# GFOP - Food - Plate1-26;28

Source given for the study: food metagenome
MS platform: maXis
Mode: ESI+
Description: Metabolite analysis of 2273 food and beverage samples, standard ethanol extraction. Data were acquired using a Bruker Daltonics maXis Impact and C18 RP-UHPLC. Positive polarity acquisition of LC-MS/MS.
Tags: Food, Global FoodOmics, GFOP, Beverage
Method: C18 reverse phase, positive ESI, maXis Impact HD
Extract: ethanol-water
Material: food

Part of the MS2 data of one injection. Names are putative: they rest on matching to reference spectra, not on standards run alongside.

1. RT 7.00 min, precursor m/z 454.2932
155.0102 5 C3H8O5P+
282.2793 18 C18H36NO+
313.2736 100 C19H37O3+
314.2780 25
Result: Level 3: LPE 16:0 | C21H44NO7P | [M+H]+.

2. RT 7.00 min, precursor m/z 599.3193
155.0094 13
339.2892 100 C21H39O3+
340.2928 24
Result: Ion C27H52O12P+, likely [M+H]+ of C27H51O12P; structure open. Likely class: Glycerophospholipids.

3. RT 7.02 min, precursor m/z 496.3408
104.1075 21 C5H14NO+
124.9999 7 C2H6O4P+
184.0732 100 C5H15NO4P+
185.0765 6
313.2738 5 C19H37O3+
478.3300 4 C24H49NO6P+
496.3401 20 precursor
Result: lysophosphatidylcholine; LPC 16:0; C24H50NO7P; [M+H]+.

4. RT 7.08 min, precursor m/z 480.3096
95.0873 6
184.0734 5
308.2903 10
313.2735 8 C19H37O3+
339.2896 100 C21H39O3+
340.2917 30
353.2000 6
Result: Fragments are those of a lysophosphatidylethanolamine. Mass fits LPE 18:1, C23H46NO7P, as [M+H]+.

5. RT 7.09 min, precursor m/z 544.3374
86.0976 7
146.9821 100 C2H5NaO4P+
164.9924 6 C2H7NaO5P+
240.1013 4
339.2893 74 C21H39O3+
340.2922 17
361.2708 5 C21H38NaO3+
485.2632 64 C23H43NaO7P+
486.2658 20
544.3376 30 precursor
Result: Ion C26H52NNaO7P+, likely [M+Na]+ of C26H52NO7P; structure open. Likely class: Glycerophospholipids.

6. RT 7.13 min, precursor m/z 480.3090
155.0089 6
173.0210 4 C3H10O6P+
308.2953 16 C20H38NO+
313.2735 24 C19H37O3+
339.2894 100 C21H39O3+
340.2928 28
Result: Lipid: LPE 18:1 (C23H46NO7P, [M+H]+).

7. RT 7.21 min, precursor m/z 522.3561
104.1074 21 C5H14NO+
124.9996 6 C2H6O4P+
184.0732 100 C5H15NO4P+
185.0765 6
339.2893 4 C21H39O3+
504.3446 5 C26H51NO6P+
522.3560 23 precursor
Result: LPC 18:1, C26H52NO7P, [M+H]+; lysophosphatidylcholine by its class-specific fragments.

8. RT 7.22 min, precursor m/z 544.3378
104.1072 41 C5H14NO+
146.9814 17 C2H5NaO4P+
339.2904 17 C21H39O3+
340.2942 5
485.2642 100 C23H43NaO7P+
486.2669 30
487.2706 5
504.3456 11 C26H51NO6P+
541.3253 8
544.3377 18
Result: Ion C26H52NNaO7P+, likely [M+Na]+ of C26H52NO7P; structure open. Likely class: Glycerophospholipids.

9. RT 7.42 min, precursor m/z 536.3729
104.1078 26 C5H14NO+
184.0730 100 C5H15NO4P+
185.0746 7
467.2060 4
518.3602 7 C27H53NO6P+
536.3709 27 precursor
Result: [M+H]+ of LPC 19:1, C27H54NO7P (rule-based lipid annotation).

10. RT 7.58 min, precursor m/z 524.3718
104.1077 22 C5H14NO+
124.9987 6
184.0730 100 C5H15NO4P+
185.0771 5
506.3613 6 C26H53NO6P+
524.3710 26 precursor
Result: Lipid: LPC 18:0 (C26H54NO7P, [M+H]+). Branching and the place of the chain on the backbone are not determined.

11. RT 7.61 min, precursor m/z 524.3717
104.1082 21
124.9997 5 C2H6O4P+
184.0729 100 C5H15NO4P+
185.0803 4 C9H13O4+
341.3063 5 C21H41O3+
475.2174 5
506.3555 6
524.3724 24 precursor
Result: LPC 18:0, C26H54NO7P, [M+H]+; lysophosphatidylcholine by its class-specific fragments.

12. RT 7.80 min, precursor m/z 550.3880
104.1076 22 C5H14NO+
125.0000 5 C2H6O4P+
184.0735 100 C5H15NO4P+
185.0767 7
532.3769 4 C28H55NO6P+
550.3871 28 precursor
Result: lysophosphatidylcholine; LPC 20:1; C28H56NO7P; [M+H]+. The chain is known only by its carbons and double bonds.

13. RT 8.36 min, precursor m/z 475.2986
175.0188 4
177.0546 7
251.0473 100 C12H12O4P+
252.0513 10
307.1100 100 C16H20O4P+
308.1126 19
363.1737 76 C20H28O4P+
364.1766 23
419.2379 8
Result: Ion C28H44O4P+, likely [M+H]+ of C28H43O4P; structure open. Likely class: Organic phosphoric acids and derivatives.
Structure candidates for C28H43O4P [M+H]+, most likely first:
- 0.30 bis(2,4-ditert-butylphenyl) hydrogen phosphate, CC(C)(C)c1ccc(OP(=O)(O)Oc2ccc(C(C)(C)C)cc2C(C)(C)C)c(C(C)(C)C)c1
- 0.07 bis(2,6-ditert-butylphenyl) hydrogen phosphate, CC(C)(C)c1cccc(C(C)(C)C)c1OP(=O)(O)Oc1c(C(C)(C)C)cccc1C(C)(C)C
- 0.04 CC(C)(C)CC(C)(C)c1ccc(OP(=O)(O)Oc2ccc(C(C)(C)CC(C)(C)C)cc2)cc1
- 0.03 bis(3,5-ditert-butylphenyl) hydrogen phosphate, CC(C)(C)c1cc(OP(=O)(O)Oc2cc(C(C)(C)C)cc(C(C)(C)C)c2)cc(C(C)(C)C)c1
- 0.56 something else

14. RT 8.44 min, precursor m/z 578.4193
104.1069 18 C5H14NO+
184.0733 100 C5H15NO4P+
185.0778 5
560.4062 7 C30H59NO6P+
578.4164 33 precursor
Result: lysophosphatidylcholine; LPC 22:1; C30H60NO7P; [M+H]+. The chain is known only by its carbons and double bonds.

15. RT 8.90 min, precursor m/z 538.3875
339.2212 5
366.3739 14 C24H48NO+
397.3691 100 C25H49O3+
398.3708 29
399.3775 5
Result: lysophosphatidylethanolamine; LPE 22:0; C27H56NO7P; [M+H]+.

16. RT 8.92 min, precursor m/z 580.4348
145.0296 12
155.0105 6 C3H8O5P+
177.0549 100 C10H9O3+
178.0571 13
184.0739 77 C5H15NO4P+
301.2086 5
397.3684 51 C25H49O3+
398.3722 10
410.3649 7 C25H48NO3+
580.4392 14 precursor
Result: Lipid: LPC 22:0 (C30H62NO7P, [M+H]+).

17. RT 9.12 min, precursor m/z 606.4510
104.1076 21 C5H14NO+
184.0737 100 C5H15NO4P+
185.0769 8
588.4413 10 C32H63NO6P+
606.4493 53 precursor
Result: [M+H]+ of LPC 24:1, C32H64NO7P (rule-based lipid annotation). Double-bond position and branching are not determined.

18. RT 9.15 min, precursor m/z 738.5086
261.2232 8
263.2404 4
306.2808 6 C20H36NO+
317.2463 9 C21H33O2+
337.2720 4
381.3003 7 C23H41O4+
597.4879 100 C39H65O4+
598.4921 45
599.4962 12
Result: phosphatidylethanolamine; PE 36:5; C41H72NO8P; [M+H]+. Sum composition; the individual chains are not resolved.

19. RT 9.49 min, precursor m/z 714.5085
261.2213 9 C18H29O+
313.2762 4
317.2495 10
573.4888 100 C37H65O4+
574.4926 41
575.4981 14
576.5049 4
Result: [M+H]+ of PE 34:3, C39H72NO8P (rule-based lipid annotation).

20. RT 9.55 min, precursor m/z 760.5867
184.0732 100 C5H15NO4P+
185.0766 5
599.5034 21 C39H67O4+
600.5088 11 C39H68O4+•
760.5849 11 precursor
Result: Lipid: PC 34:1 (C42H82NO8P, [M+H]+).

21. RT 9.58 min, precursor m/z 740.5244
127.0394 14 C6H7O3+
145.0470 16
163.0597 13 C6H11O5+
184.0736 10 C5H15NO4P+
308.2923 9
397.3829 26 C29H49+
599.5039 100 C39H67O4+
600.5097 47
601.5159 51
602.5204 15
Result: The ion is C41H75NO8P+. Likely class: Glycerophospholipids.

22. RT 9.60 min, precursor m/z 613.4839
109.1019 9 C8H13+
121.1016 9 C9H13+
135.1174 10 C10H15+
259.2063 13 C18H27O+
261.2216 20 C18H29O+
335.2586 44 C21H35O3+
336.2619 11
337.2729 12 C21H37O3+
595.4724 15 C39H63O4+
613.4840 100 precursor
Result: Ion C39H65O5+, likely [M+H]+ of C39H64O5; structure open. Likely class: Glycerolipids.

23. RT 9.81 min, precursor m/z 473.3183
249.0678 24 C13H14O3P+
305.1305 55 C17H22O3P+
306.1331 9
361.1935 100 C21H30O3P+
362.1975 24
417.2567 20 C25H38O3P+
418.2592 6
Result: Ion C29H46O3P+, likely [M+H]+ of C29H45O3P; structure open. Likely class: Benzene and substituted derivatives.
Structure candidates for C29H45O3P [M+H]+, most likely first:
- 0.25 CC(C)(C)c1ccc(OP(C)(=O)Oc2ccc(C(C)(C)C)cc2C(C)(C)C)c(C(C)(C)C)c1
- 0.14 bis(2,4-ditert-butylphenyl) methyl phosphite, COP(Oc1ccc(C(C)(C)C)cc1C(C)(C)C)Oc1ccc(C(C)(C)C)cc1C(C)(C)C
- 0.11 Cc1cc(C(C)(C)C)c(OP(O)Oc2ccc(C(C)(C)C)cc2C(C)(C)C)c(C(C)(C)C)c1
- 0.50 something else

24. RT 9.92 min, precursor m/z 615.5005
95.0868 8
135.1166 9 C10H15+
149.1327 9 C11H17+
261.2220 18 C18H29O+
335.2583 30 C21H35O3+
337.2745 43 C21H37O3+
338.2773 8
597.4880 21 C39H65O4+
598.4935 9
615.4999 100 precursor
Result: Ion formula probably C39H67O5+.

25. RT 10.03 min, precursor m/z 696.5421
250.2534 8 C17H32N+
262.2528 100 C18H32N+
263.2568 18
280.2616 11
516.4792 21 C34H62NO2+
517.4808 8
518.4916 7 C34H64NO2+
534.4882 6 C34H64NO3+
597.4880 7 C39H65O4+
696.5427 7 precursor
Result: Ion C40H74NO8+, likely [M+H]+ of C40H73NO8; structure open. Likely class: Sphingolipids.

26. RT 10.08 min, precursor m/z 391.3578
85.1032 4
107.0480 5
125.0600 73 C7H9O2+
391.3577 100 precursor
Result: Ion C26H47O2+, likely [M+H]+ of C26H46O2; structure open.

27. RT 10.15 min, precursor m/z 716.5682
184.0739 7
262.2529 14 C18H32N+
264.2705 9
272.2558 13
282.2795 18 C18H36NO+
536.5054 100 C34H66NO3+
537.5074 38
554.5154 34 C34H68NO4+
555.5177 12
572.4766 20
Result: Ion C40H78NO9+, likely [M+H]+ of C40H77NO9; structure open. Likely class: Sphingolipids.

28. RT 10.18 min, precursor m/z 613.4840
109.1020 10 C8H13+
133.1011 11 C10H13+
147.1172 11 C11H15+
149.1324 10 C11H17+
259.2062 12 C18H27O+
261.2209 19 C18H29O+
335.2583 40 C21H35O3+
337.2733 13 C21H37O3+
595.4731 15 C39H63O4+
613.4838 100 precursor
Result: Ion C39H65O5+, likely [M+H]+ of C39H64O5; structure open. Likely class: Glycerolipids.

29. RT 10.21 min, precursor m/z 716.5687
264.2687 11 C18H34N+
272.2583 13 C16H34NO2+
282.2801 23 C18H36NO+
518.4938 8 C34H64NO2+
536.5050 100 C34H66NO3+
537.5082 42
538.5098 7
554.5137 27 C34H68NO4+
555.5173 9
572.4767 13
Result: Ion C40H78NO9+, likely [M+H]+ of C40H77NO9; structure open. Likely class: Sphingolipids.

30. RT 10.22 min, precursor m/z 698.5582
250.2512 5
262.2529 100 C18H32N+
263.2569 20
280.2651 17
500.4840 8 C34H62NO+
518.4940 16 C34H64NO2+
519.5016 7
559.4741 6
680.5426 8
Result: Ion C40H76NO8+, likely [M+H]+ of C40H75NO8; structure open. Likely class: Sphingolipids.

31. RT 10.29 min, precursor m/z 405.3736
71.0855 2 C5H11+
85.1036 4
107.0482 2
110.0367 2
123.0433 3 C7H7O2+
125.0599 38 C7H9O2+
126.0641 4
138.0654 4
405.3734 100 precursor
Result: Ion C27H49O2+, likely [M+H]+ of C27H48O2; structure open.
Structure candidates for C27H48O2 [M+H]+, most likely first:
- 0.08 4-methyl-5-(3,7,11,15-tetramethylhexadecyl)benzene-1,2-diol, Cc1cc(O)c(O)cc1CCC(C)CCCC(C)CCCC(C)CCCC(C)C
- 0.07 CCCCCCCCCCCCCCCCCCCCc1cc(O)cc(OC)c1 (in silico)
- 0.04 5-icosyl-2-methylbenzene-1,3-diol, CCCCCCCCCCCCCCCCCCCCc1cc(O)c(C)c(O)c1
- 0.81 something else

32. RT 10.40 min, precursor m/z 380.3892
72.0472 3
110.0967 1 C7H12N+
128.1436 2 C8H18N+
139.1370 2
156.1385 30 C9H18NO+
157.1430 4
268.2964 3
296.2972 2
380.3890 100 precursor
Result: The ion is C25H50NO+.

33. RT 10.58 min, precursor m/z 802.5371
146.9816 93 C2H5NaO4P+
184.0731 97
597.4902 30 C39H65O4+
598.4911 14
619.4709 94
620.4744 35
743.4639 67 C41H69NaO8P+
744.4673 35 C41H70NaO8P+•
800.5805 11
802.5366 100 precursor
Result: The ion is C44H78NNaO8P+. Likely class: Glycerophospholipids.

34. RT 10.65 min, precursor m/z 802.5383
146.9817 73 C2H5NaO4P+
184.0734 38
597.4887 23
598.4927 10
619.4713 73
620.4743 32
743.4635 59 C41H69NaO8P+
744.4669 30
745.4714 7
802.5367 100 precursor
Result: Ion C44H78NNaO8P+, likely [M+Na]+ of C44H78NO8P; structure open. Likely class: Glycerophospholipids.

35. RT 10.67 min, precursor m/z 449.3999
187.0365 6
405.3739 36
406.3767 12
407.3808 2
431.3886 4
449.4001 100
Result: No annotation.

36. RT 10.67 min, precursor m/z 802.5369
146.9817 74 C2H5NaO4P+
184.0734 47
597.4888 27
598.4947 13
619.4709 75
620.4752 32
621.4800 7
743.4639 67 C41H69NaO8P+
744.4675 33
802.5375 100 precursor
Result: Ion C44H78NNaO8P+, likely [M+Na]+ of C44H78NO8P; structure open. Likely class: Glycerophospholipids.

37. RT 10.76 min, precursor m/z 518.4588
106.0650 5
137.0599 100 C8H9O2+
138.0633 8
151.0755 5
154.0858 42 C8H12NO2+
155.0860 6 C12H11+
516.4490 4
516.4784 5
518.4570 9 precursor
Result: Level 2: C33H59NO3 | [M+H]+ | CCCCCCCCCCCCCCCCCCCCCCCCC(=O)NCCc1ccc(O)c(O)c1 The spectrum does not place double bonds or branches.

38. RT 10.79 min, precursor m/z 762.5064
120.9659 36
164.0083 98 C2H8NNaO4P+
184.0736 79
599.5032 48
600.5065 21
621.4876 78
622.4908 34
719.4625 53 C39H69NaO8P+
720.4645 23
762.5064 100 precursor
Result: The ion is C41H74NNaO8P+. Likely class: Glycerophospholipids.
